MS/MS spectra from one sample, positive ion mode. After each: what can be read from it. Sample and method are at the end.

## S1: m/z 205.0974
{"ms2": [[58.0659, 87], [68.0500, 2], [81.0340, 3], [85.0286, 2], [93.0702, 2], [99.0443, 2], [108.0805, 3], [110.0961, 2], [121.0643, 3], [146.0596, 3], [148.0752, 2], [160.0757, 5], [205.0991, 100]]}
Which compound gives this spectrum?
Composition C11H13N2O2+; not identified further. (p = 0.95). Retention 0.2 min. Collision energy 40.
Peak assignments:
  m/z 205.0991 C11H13N2O2+ precursor
  m/z 160.0757 C10H10NO+
  m/z 58.0659 C3H8N+

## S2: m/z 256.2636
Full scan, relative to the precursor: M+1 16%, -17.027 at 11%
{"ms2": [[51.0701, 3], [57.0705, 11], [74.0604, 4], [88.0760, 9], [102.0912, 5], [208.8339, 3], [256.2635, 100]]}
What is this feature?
C16H34NO+; most likely C16H33NO as [M+H]+. No structure assigned. (p = 0.94). Retention 0.2 min. Collision energy 40.
Structure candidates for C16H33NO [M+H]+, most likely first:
  Palmitamide, CCCCCCCCCCCCCCCC(N)=O: 42%
  4-Dodecylmorpholine, CCCCCCCCCCCCN1CCOCC1: 4%
  other: 54%
Peak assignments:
  m/z 256.2635 C16H34NO+ precursor
  m/z 102.0912 C5H12NO+
  m/z 88.0760 C4H10NO+
  m/z 74.0604 C3H8NO+
  m/z 57.0705 C4H9+

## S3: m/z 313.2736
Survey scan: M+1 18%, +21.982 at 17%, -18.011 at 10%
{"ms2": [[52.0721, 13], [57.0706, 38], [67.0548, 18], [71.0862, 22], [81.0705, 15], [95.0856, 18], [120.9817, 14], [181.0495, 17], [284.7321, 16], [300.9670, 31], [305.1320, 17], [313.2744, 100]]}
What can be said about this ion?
Composition C19H37O3+; not identified further. Class: Glycerolipids. (p = 0.98). Retention 0.3 min. Collision energy 40.
Peak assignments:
  m/z 313.2744 C19H37O3+ precursor
  m/z 95.0856 C7H11+
  m/z 81.0705 C6H9+
  m/z 71.0862 C5H11+
  m/z 67.0548 C5H7+
  m/z 57.0706 C4H9+

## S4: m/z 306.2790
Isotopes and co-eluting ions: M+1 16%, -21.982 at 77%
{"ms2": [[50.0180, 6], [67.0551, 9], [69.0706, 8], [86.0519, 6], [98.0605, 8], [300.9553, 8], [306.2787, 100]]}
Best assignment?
Composition C20H36NO+; not identified further. (p = 0.95). Retention 0.3 min. Collision energy 40.
Structure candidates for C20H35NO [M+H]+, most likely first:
  Clavepictine B, CCCCCCC=CC=CC1CCCC2CCC(O)C(C)N12: 20%
  other: 80%
Peak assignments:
  m/z 306.2787 C20H36NO+ precursor
  m/z 98.0605 C5H8NO+
  m/z 69.0706 C5H9+
  m/z 67.0551 C5H7+

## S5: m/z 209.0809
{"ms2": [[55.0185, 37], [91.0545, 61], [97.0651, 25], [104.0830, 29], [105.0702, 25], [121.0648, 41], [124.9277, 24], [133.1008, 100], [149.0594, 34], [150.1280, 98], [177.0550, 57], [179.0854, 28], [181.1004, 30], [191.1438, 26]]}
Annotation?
Composition C11H13O4+; not identified further. (p = 0.92). Retention 0.3 min. Collision energy 40.
Structure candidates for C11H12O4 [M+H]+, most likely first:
  Sinapaldehyde, COc1cc(C=CC=O)cc(OC)c1O: 6%
  Methyl ferulate, COC(=O)C=Cc1ccc(O)c(OC)c1: 5%
  other: 89%
Peak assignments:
  m/z 177.0550 C10H9O3+
  m/z 149.0594 C9H9O2+
  m/z 121.0648 C8H9O+
  m/z 105.0702 C8H9+
  m/z 97.0651 C6H9O+
  m/z 91.0545 C7H7+
  m/z 55.0185 C3H3O+

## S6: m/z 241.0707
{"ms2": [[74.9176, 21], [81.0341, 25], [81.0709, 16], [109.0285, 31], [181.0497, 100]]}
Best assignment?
Composition C11H13O6+; not identified further. (p = 0.92). Retention 0.3 min. Collision energy 40.
Structure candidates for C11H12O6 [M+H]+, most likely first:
  methyl 2-(3-acetyl-2-methoxy-6-oxopyran-4-yl)acetate, COC(=O)Cc1cc(=O)oc(OC)c1C(C)=O: 26%
  COC1=CC(=O)C(COC(C)=O)=C(OC)C1=O: 5%
  Fusarilactone B, COc1cc(=O)oc(C(C)=O)c1COC(C)=O: 4%
  COC1=C(OC)C(=O)C(COC(C)=O)=CC1=O: 3%
  other: 62%
Peak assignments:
  m/z 181.0497 C9H9O4+
  m/z 109.0285 C6H5O2+
  m/z 81.0709 C6H9+
  m/z 81.0341 C5H5O+

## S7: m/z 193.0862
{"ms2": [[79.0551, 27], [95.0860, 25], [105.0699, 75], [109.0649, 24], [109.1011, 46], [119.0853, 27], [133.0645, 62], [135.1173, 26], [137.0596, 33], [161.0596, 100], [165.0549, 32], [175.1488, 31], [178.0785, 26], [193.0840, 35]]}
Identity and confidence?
Composition C11H13O3+; not identified further. Class: Phenols. (p = 1.00). Retention 0.3 min. Collision energy 40.
Structure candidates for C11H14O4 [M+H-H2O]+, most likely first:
  Sinapyl alcohol, COc1cc(C=CCO)cc(OC)c1O: 31%
  other: 69%
Peak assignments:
  m/z 165.0549 C9H9O3+
  m/z 161.0596 C10H9O2+
  m/z 137.0596 C8H9O2+
  m/z 133.0645 C9H9O+
  m/z 119.0853 C9H11+
  m/z 109.1011 C8H13+
  m/z 109.0649 C7H9O+
  m/z 105.0699 C8H9+
  m/z 95.0860 C7H11+
  m/z 79.0551 C6H7+

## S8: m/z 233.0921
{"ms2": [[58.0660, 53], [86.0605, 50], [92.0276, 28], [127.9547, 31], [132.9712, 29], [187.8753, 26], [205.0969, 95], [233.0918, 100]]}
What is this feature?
Composition C12H13N2O3+; not identified further. (p = 0.99). Retention 0.3 min. Collision energy 40.
Structure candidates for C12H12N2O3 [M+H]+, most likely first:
  O=C1c2ccccc2N=C(O)C2CC(O)CN12: 12%
  O=C1C2COCCN2C(=O)N1c1ccccc1: 8%
  other: 80%
Peak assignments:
  m/z 233.0918 C12H13N2O3+ precursor
  m/z 205.0969 C11H13N2O2+
  m/z 86.0605 C4H8NO+
  m/z 58.0660 C3H8N+

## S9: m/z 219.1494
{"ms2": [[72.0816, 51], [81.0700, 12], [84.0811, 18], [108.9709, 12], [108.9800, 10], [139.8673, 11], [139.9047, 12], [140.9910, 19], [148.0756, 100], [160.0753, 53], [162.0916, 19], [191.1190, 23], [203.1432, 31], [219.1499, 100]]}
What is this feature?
C13H19N2O+; most likely C13H18N2O as [M+H]+. No structure assigned. (p = 0.92). Retention 0.3 min. Collision energy 40.
Structure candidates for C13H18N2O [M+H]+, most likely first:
  CCN1CC2CC(C1)c1cccc(=O)n1C2: 10%
  other: 90%
Peak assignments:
  m/z 219.1499 C13H19N2O+ precursor
  m/z 191.1190 C11H15N2O+
  m/z 162.0916 C10H12NO+
  m/z 160.0753 C10H10NO+
  m/z 148.0756 C9H10NO+
  m/z 84.0811 C5H10N+
  m/z 81.0700 C6H9+
  m/z 72.0816 C4H10N+

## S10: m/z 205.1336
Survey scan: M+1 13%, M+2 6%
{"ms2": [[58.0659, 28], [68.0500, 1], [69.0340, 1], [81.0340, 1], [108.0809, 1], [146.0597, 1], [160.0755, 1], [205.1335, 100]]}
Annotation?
C12H17N2O+; most likely C12H16N2O as [M+H]+. No structure assigned. (p = 0.91). Retention 0.4 min. Collision energy 40.
Structure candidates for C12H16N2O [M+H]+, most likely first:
  N-Methylcytisine, CN1CC2CC(C1)c1cccc(=O)n1C2: 48%
  other: 52%
Peak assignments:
  m/z 205.1335 C12H17N2O+ precursor
  m/z 160.0755 C10H10NO+
  m/z 146.0597 C9H8NO+
  m/z 58.0659 C3H8N+

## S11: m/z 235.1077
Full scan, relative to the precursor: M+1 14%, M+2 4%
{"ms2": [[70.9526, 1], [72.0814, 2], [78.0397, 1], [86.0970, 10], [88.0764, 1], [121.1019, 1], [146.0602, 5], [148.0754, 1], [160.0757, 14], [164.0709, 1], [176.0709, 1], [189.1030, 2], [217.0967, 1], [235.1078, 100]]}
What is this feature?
C12H15N2O3+; most likely C12H14N2O3 as [M+H]+. No structure assigned. (p = 0.89). Retention 0.4 min. Collision energy 40.
Structure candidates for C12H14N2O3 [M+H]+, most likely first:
  O=C(CO)NCCc1c[nH]c2ccc(O)cc12 (in silico): 5%
  O=C(O)N1CC2CC(C1)c1cccc(=O)n1C2 (in silico): 3%
  O=C(O)C1NCC2CC1Cn1c2cccc1=O (in silico): 3%
  other: 89%
Peak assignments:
  m/z 235.1078 C12H15N2O3+ precursor
  m/z 189.1030 C11H13N2O+
  m/z 176.0709 C10H10NO2+
  m/z 164.0709 C9H10NO2+
  m/z 160.0757 C10H10NO+
  m/z 148.0754 C9H10NO+
  m/z 146.0602 C9H8NO+
  m/z 121.1019 C9H13+
  m/z 88.0764 C4H10NO+
  m/z 72.0814 C4H10N+

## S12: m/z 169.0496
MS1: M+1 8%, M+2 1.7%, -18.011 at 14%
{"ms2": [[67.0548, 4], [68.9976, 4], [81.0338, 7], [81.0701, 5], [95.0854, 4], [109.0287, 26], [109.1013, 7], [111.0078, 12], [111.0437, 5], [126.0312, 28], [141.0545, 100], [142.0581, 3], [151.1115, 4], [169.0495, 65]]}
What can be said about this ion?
C8H9O4+; most likely C8H8O4 as [M+H]+. No structure assigned. (p = 0.82). Retention 0.4 min. Collision energy 40.
Structure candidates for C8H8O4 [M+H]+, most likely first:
  2,6-Dimethoxyquinone, COC1=CC(=O)C=C(OC)C1=O: 30%
  2,5-Dimethoxy-1,4-benzoquinone, COC1=CC(=O)C(OC)=CC1=O: 17%
  4,5-dimethoxycyclohexa-3,5-diene-1,2-dione, COC1=CC(=O)C(=O)C=C1OC: 9%
  3,5-dimethoxycyclohexa-3,5-diene-1,2-dione, COC1=CC(=O)C(=O)C(OC)=C1: 5%
  other: 39%
Peak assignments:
  m/z 169.0495 C8H9O4+ precursor
  m/z 141.0545 C7H9O3+
  m/z 126.0312 C6H6O3+•
  m/z 111.0437 C6H7O2+
  m/z 111.0078 C5H3O3+
  m/z 109.0287 C6H5O2+
  m/z 81.0701 C6H9+
  m/z 81.0338 C5H5O+
  m/z 68.9976 C3HO2+
  m/z 67.0548 C5H7+

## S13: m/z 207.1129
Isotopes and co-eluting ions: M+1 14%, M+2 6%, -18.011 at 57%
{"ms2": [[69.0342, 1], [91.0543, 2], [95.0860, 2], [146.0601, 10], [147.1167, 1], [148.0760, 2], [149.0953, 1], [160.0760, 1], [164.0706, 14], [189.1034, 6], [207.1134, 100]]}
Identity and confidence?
C11H15N2O2+; most likely C11H14N2O2 as [M+H]+. No structure assigned. (p = 0.99). Retention 0.4 min. Collision energy 40.
Peak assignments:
  m/z 207.1134 C11H15N2O2+ precursor
  m/z 189.1034 C11H13N2O+
  m/z 164.0706 C9H10NO2+
  m/z 160.0760 C10H10NO+
  m/z 148.0760 C9H10NO+
  m/z 146.0601 C9H8NO+
  m/z 95.0860 C7H11+
  m/z 91.0543 C7H7+
  m/z 69.0342 C4H5O+

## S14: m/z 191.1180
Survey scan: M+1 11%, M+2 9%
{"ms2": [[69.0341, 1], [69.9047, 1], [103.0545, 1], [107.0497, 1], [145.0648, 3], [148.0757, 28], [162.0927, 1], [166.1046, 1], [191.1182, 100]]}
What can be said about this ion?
Composition C11H15N2O+; not identified further. Class: Lupin alkaloids. Possibly formed in the source. (p = 1.00). Retention 0.4 min. Collision energy 40.
Peak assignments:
  m/z 191.1182 C11H15N2O+ precursor
  m/z 162.0927 C10H12NO+
  m/z 148.0757 C9H10NO+
  m/z 145.0648 C10H9O+
  m/z 107.0497 C7H7O+
  m/z 103.0545 C8H7+
  m/z 69.0341 C4H5O+

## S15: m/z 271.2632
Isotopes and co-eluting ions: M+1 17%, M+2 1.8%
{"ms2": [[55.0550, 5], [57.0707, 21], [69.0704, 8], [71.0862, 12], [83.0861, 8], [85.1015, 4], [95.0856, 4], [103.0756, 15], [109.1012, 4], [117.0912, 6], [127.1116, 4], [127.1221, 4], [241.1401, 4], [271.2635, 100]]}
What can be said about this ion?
C17H35O2+; most likely C17H34O2 as [M+H]+. No structure assigned. Class: Fatty Acyls. (p = 0.96). Retention 0.4 min. Collision energy 40.
Peak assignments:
  m/z 271.2635 C17H35O2+ precursor
  m/z 127.1116 C8H15O+
  m/z 117.0912 C6H13O2+
  m/z 109.1012 C8H13+
  m/z 103.0756 C5H11O2+
  m/z 95.0856 C7H11+
  m/z 85.1015 C6H13+
  m/z 83.0861 C6H11+
  m/z 71.0862 C5H11+
  m/z 69.0704 C5H9+
  m/z 57.0707 C4H9+
  m/z 55.0550 C4H7+

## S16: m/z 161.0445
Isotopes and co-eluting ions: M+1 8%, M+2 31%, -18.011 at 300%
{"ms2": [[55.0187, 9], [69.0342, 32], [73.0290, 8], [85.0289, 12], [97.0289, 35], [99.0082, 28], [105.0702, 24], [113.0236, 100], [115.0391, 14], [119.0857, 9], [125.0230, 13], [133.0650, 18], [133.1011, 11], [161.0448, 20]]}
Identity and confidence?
Composition C6H9O5+; not identified further. (p = 1.00). Retention 0.4 min. Collision energy 40.
Peak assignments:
  m/z 161.0448 C6H9O5+ precursor
  m/z 125.0230 C6H5O3+
  m/z 115.0391 C5H7O3+
  m/z 113.0236 C5H5O3+
  m/z 99.0082 C4H3O3+
  m/z 97.0289 C5H5O2+
  m/z 85.0289 C4H5O2+
  m/z 73.0290 C3H5O2+
  m/z 69.0342 C4H5O+
  m/z 55.0187 C3H3O+

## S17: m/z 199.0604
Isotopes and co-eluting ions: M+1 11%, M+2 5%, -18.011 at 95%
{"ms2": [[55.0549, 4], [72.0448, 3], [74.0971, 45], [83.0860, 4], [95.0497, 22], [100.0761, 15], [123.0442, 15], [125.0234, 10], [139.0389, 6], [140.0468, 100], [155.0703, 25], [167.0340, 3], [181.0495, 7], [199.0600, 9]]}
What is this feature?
[M+H]+, C9H10O5, COc1cc(C(=O)O)cc(OC)c1O, Syringic acid [level 2]. (Benzenoids / Benzene and substituted derivatives). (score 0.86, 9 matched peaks). Retention 0.4 min. Collision energy 40.
Peak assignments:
  m/z 199.0600 C9H11O5+ precursor
  m/z 181.0495 C9H9O4+
  m/z 167.0340 C8H7O4+
  m/z 155.0703 C8H11O3+
  m/z 140.0468 C7H8O3+•
  m/z 125.0234 C6H5O3+
  m/z 123.0442 C7H7O2+
  m/z 95.0497 C6H7O+

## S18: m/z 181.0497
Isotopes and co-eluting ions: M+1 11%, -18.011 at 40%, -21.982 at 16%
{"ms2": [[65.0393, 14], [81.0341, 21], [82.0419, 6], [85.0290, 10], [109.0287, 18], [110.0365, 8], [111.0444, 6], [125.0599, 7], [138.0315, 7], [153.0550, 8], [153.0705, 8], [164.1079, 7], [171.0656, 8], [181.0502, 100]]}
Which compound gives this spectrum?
Composition C9H9O4+; not identified further. (p = 1.00). Retention 0.4 min. Collision energy 40.
Peak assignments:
  m/z 181.0502 C9H9O4+ precursor
  m/z 153.0550 C8H9O3+
  m/z 138.0315 C7H6O3+•
  m/z 125.0599 C7H9O2+
  m/z 111.0444 C6H7O2+
  m/z 110.0365 C6H6O2+•
  m/z 109.0287 C6H5O2+
  m/z 85.0290 C4H5O2+
  m/z 81.0341 C5H5O+
  m/z 65.0393 C5H5+

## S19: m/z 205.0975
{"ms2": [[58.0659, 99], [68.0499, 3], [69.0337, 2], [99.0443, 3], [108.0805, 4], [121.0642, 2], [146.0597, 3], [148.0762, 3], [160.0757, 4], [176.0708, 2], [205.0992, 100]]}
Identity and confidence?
Composition C11H13N2O2+; not identified further. (p = 0.95). Retention 0.4 min. Collision energy 40.
Peak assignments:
  m/z 205.0992 C11H13N2O2+ precursor
  m/z 58.0659 C3H8N+

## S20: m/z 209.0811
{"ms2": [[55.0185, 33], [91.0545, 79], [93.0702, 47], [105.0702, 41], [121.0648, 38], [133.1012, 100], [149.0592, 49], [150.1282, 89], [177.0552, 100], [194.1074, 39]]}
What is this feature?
Composition C11H13O4+; not identified further. (p = 0.92). Retention 0.5 min. Collision energy 40.
Structure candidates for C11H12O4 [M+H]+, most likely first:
  Sinapaldehyde, COc1cc(C=CC=O)cc(OC)c1O: 6%
  Methyl ferulate, COC(=O)C=Cc1ccc(O)c(OC)c1: 5%
  other: 89%
Peak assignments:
  m/z 177.0552 C10H9O3+
  m/z 149.0592 C9H9O2+
  m/z 121.0648 C8H9O+
  m/z 105.0702 C8H9+
  m/z 93.0702 C7H9+
  m/z 91.0545 C7H7+
  m/z 55.0185 C3H3O+

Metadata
Organism: Triticum aestivum
MS platform: Thermo Q Exactive HF-X Orbitrap
Run details: strain: Zhengmai 7698; material: grain; method: positive polarity, C18; extract: 80% methanol; chromatography: Reversed phase; Thermo Hypersil GOLD C18 (100 x 2.1mm, 1.9um); sample source: wheat grains
Study: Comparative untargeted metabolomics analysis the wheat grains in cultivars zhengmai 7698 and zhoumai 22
